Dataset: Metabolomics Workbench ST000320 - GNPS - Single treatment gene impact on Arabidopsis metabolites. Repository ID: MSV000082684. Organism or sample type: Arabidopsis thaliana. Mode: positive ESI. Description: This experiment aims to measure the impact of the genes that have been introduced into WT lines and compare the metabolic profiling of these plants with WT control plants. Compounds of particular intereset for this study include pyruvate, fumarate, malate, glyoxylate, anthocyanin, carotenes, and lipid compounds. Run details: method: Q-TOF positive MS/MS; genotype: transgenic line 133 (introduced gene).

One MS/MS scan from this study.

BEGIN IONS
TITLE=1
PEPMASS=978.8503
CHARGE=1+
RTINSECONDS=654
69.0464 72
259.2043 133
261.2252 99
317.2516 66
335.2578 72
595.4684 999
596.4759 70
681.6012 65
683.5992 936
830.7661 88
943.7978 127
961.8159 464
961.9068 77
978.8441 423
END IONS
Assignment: Level 3: TG 60:7 | C63H108O6 | [M+NH4]+.
Peak formulas, by exact mass: 259.2043: C18H27O+; 335.2578: C21H35O3+; 595.4684: C39H63O4+; 681.6012: C42H81O6+; 961.8159: C63H109O6+ (loss of NH3); 978.8441: precursor
